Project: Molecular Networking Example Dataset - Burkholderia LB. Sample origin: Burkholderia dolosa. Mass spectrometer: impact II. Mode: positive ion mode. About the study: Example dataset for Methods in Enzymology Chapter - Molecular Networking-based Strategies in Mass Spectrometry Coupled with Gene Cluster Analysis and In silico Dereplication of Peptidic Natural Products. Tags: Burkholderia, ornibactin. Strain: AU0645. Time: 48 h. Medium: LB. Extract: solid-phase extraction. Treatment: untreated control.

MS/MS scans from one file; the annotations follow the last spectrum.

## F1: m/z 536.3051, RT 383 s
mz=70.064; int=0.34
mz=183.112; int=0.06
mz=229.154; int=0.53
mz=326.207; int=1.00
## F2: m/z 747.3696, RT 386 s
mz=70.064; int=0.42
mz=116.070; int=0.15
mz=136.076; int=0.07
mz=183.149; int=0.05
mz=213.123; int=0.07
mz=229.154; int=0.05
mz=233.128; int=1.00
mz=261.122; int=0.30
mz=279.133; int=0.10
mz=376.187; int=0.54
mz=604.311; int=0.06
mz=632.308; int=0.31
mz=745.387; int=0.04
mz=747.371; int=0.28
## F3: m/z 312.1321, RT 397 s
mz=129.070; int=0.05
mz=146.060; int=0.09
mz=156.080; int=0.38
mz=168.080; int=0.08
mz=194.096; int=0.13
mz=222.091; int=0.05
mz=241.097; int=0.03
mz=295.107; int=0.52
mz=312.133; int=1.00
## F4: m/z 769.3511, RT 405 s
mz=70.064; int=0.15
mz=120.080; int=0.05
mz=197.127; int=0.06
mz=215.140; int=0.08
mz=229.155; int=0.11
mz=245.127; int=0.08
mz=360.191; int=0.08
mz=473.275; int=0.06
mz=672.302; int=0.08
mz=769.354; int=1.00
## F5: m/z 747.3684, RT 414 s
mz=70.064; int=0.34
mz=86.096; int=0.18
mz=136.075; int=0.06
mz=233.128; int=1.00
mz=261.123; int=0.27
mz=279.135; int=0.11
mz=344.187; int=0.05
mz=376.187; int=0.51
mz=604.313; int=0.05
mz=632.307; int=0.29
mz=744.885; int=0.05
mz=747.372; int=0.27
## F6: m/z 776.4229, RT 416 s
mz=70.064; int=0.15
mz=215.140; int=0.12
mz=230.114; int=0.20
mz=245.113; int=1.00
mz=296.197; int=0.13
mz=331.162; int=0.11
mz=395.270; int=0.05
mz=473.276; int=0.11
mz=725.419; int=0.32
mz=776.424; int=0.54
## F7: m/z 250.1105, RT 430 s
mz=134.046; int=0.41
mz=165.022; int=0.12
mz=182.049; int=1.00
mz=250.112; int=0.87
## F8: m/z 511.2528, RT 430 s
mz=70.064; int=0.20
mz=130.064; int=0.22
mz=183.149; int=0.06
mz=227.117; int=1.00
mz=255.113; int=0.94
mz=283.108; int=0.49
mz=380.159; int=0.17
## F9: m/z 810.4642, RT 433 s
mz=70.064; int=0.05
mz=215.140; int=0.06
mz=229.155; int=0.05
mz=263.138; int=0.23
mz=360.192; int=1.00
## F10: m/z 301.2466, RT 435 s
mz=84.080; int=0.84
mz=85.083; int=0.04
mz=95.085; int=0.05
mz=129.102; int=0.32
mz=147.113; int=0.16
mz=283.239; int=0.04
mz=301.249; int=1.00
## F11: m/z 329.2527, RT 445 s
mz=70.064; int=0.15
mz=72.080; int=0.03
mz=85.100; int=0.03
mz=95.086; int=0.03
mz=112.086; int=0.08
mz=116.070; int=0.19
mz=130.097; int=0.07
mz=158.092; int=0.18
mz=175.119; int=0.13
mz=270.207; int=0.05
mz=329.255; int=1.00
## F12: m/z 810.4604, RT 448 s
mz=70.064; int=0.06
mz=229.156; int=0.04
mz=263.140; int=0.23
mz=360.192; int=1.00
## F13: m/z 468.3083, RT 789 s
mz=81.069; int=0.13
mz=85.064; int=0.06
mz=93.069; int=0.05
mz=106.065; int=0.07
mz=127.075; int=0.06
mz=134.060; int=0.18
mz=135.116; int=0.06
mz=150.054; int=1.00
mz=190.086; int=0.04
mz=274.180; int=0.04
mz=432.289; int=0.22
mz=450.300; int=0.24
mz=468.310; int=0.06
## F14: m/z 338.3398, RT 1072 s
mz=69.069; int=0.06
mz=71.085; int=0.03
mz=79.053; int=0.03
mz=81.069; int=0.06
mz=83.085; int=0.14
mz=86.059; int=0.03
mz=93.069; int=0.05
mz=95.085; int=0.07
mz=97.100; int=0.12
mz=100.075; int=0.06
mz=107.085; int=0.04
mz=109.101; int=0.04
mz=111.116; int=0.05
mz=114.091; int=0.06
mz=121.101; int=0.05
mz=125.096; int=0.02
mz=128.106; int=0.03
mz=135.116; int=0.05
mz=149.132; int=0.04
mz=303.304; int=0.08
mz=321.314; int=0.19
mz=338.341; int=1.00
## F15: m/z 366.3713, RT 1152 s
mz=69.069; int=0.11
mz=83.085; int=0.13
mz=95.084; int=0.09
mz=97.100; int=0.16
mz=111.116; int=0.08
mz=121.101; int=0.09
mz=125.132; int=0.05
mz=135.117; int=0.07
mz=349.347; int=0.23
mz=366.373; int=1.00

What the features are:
F1 (536.3051): Likely formula C26H41N5O7 ([M+H]+, ion C26H42N5O7+). Class: Polypeptides.
Annotated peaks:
  326.207 C16H28N3O4+
  229.154 C11H21N2O3+
  183.112 C9H15N2O2+
  70.064 C4H8N+
Chance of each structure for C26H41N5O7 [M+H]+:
  CC(C)CC(NC(=O)C1CCCN1C(=O)C1CCCN1C(=O)C(NC(=O)C1CCC(=O)N1)C(C)C)C(=O)O (in silico): 8%
  CCC(C)C(NC(=O)C1CCCN1C(=O)C1CCCN1C(=O)C(NC(=O)C1CCC(=O)N1)C(C)C)C(=O)O (in silico): 5%
  other: 87%
F2 (747.3696): Likely formula C39H50N6O9 ([M+H]+, ion C39H51N6O9+). Class: Polypeptides.
Annotated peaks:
  747.371 precursor
  632.308 C34H42N5O7+
  261.122 C14H17N2O3+
  233.128 C13H17N2O2+
  229.154 C11H21N2O3+
  213.123 C10H17N2O3+
  183.149 C10H19N2O+
  136.076 C8H10NO+
  116.070 C5H10NO2+
  70.064 C4H8N+
Chance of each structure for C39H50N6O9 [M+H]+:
  CC(C)CC(NC(=O)C(Cc1ccccc1)NC(=O)C1CCC(=O)N1)C(=O)N1CCCC1C(=O)NC(Cc1ccc(O)cc1)C(=O)N1CCCC1C(=O)O (in silico): 16%
  other: 84%
F3 (312.1321): Ion formula C17H18N3O3+; adduct and structure open.
Annotated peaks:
  312.133 precursor
  295.107 C17H15N2O3+ (loss of NH3)
  241.097 C14H13N2O2+ (loss of C3H5NO)
  222.091 C15H12NO+ (loss of C2H6N2O2)
  194.096 C14H12N+
  168.080 C12H10N+
  156.080 C11H10N+
  146.060 C9H8NO+
  129.070 C10H9+
F4 (769.3511): Likely formula C39H50N6O9 ([M+Na]+, ion C39H50N6NaO9+). Class: Polypeptides. This ion alone may not settle the call. Estimated probability 0.91.
Annotated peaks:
  769.354 precursor
  120.080 C8H10N+
  70.064 C4H8N+
F5 (747.3684): Likely formula C39H50N6O9 ([M+H]+, ion C39H51N6O9+). Class: Polypeptides. Estimated probability 0.97.
Annotated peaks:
  747.372 precursor
  632.307 C34H42N5O7+
  261.123 C14H17N2O3+
  233.128 C13H17N2O2+
  136.075 C8H10NO+
  86.096 C5H12N+
  70.064 C4H8N+
Chance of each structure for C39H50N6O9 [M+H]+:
  CC(C)CC(NC(=O)C(Cc1ccccc1)NC(=O)C1CCC(=O)N1)C(=O)N1CCCC1C(=O)NC(Cc1ccc(O)cc1)C(=O)N1CCCC1C(=O)O (in silico): 16%
  other: 84%
F6 (776.4229): No annotation.
F7 (250.1105): Likely formula C11H15N5S ([M+H]+, ion C11H16N5S+). Class: Imidazopyrimidines.
Annotated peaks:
  250.112 precursor
  182.049 C6H8N5S+ (loss of C5H8)
  165.022 C6H5N4S+ (loss of C5H11N)
  134.046 C5H4N5+
Chance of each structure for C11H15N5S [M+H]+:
  N-(3-methylbut-2-enyl)-2-methylsulfanyl-7H-purin-6-amine, CSc1nc(NCC=C(C)C)c2[nH]cnc2n1: 34%
  other: 66%
F8 (511.2528): Likely formula C27H34N4O6 ([M+H]+, ion C27H35N4O6+).
Annotated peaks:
  380.159 C21H22N3O4+
  283.108 C16H15N2O3+
  255.113 C15H15N2O2+
  227.117 C14H15N2O+
  183.149 C10H19N2O+
  130.064 C9H8N+
  70.064 C4H8N+
F9 (810.4642): No confident match or formula.
F10 (301.2466): Formula C16H32N2O3, ion [M+H]+. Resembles Lys-C10:0 (NCCCCC(NC(=O)CCCCCCCCC)C(=O)O) but not peak for peak; possibly an isomer. Alternative with the same formula: C10:0 N-Acyl Lysine (CCCCCCCCCC(=O)NCCCCC(N)C(=O)O).
Annotated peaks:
  301.249 precursor
  283.239 C16H31N2O2+ (loss of H2O)
  147.113 C6H15N2O2+
  129.102 C6H13N2O+
  95.085 C7H11+
  84.080 C5H10N+
F11 (329.2527): Likely formula C16H32N4O3 ([M+H]+, ion C16H33N4O3+). Class: Carboxylic acids and derivatives. Estimated probability 0.99.
Annotated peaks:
  329.255 precursor
  270.207 C15H28NO3+ (loss of CH5N3)
  175.119 C6H15N4O2+
  158.092 C6H12N3O2+
  130.097 C5H12N3O+
  116.070 C5H10NO2+
  112.086 C5H10N3+
  95.086 C7H11+
  85.100 C6H13+
  72.080 C4H10N+
  70.064 C4H8N+
F12 (810.4604): Unknown.
F13 (468.3083): Likely formula C29H41NO4 ([M+H]+, ion C29H42NO4+). Class: Prenol lipids. Estimated probability 0.90.
Annotated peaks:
  468.310 precursor
  450.300 C29H40NO3+ (loss of H2O)
  432.289 C29H38NO2+ (loss of 2 H2O)
  274.180 C17H24NO2+
  190.086 C11H12NO2+
  150.054 C8H8NO2+
  135.116 C10H15+
  134.060 C8H8NO+
  127.075 C7H11O2+
  106.065 C7H8N+
  93.069 C7H9+
  85.064 C5H9O+
  81.069 C6H9+
Chance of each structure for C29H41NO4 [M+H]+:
  Xanthomonic acid, CC(=CCCC(C)=CCc1cc(C(=O)O)ccc1N)CCC=C(C)CCC=C(C)CCC(=O)O: 48%
  other: 52%
F14 (338.3398): C22H43NO, seen as [M+H]+: FA 22:1 amide. Compound class: fatty acid amide.
Annotated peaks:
  338.341 precursor
  321.314 C22H41O+ (loss of NH3)
  303.304 C22H39+ (loss of H2O + NH3)
  149.132 C11H17+
  135.116 C10H15+
  128.106 C7H14NO+
  125.096 C8H13O+
  121.101 C9H13+
  114.091 C6H12NO+
  111.116 C8H15+
  109.101 C8H13+
  107.085 C8H11+
  100.075 C5H10NO+
  97.100 C7H13+
  95.085 C7H11+
  93.069 C7H9+
  86.059 C4H8NO+
  83.085 C6H11+
  81.069 C6H9+
  79.053 C6H7+
  71.085 C5H11+
  69.069 C5H9+
F15 (366.3713): Ion formula C24H48NO+; adduct and structure open. Estimated probability 1.00.
Annotated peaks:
  366.373 precursor
  349.347 C24H45O+ (loss of NH3)
  135.117 C10H15+
  125.132 C9H17+
  121.101 C9H13+
  111.116 C8H15+
  97.100 C7H13+
  95.084 C7H11+
  83.085 C6H11+
  69.069 C5H9+
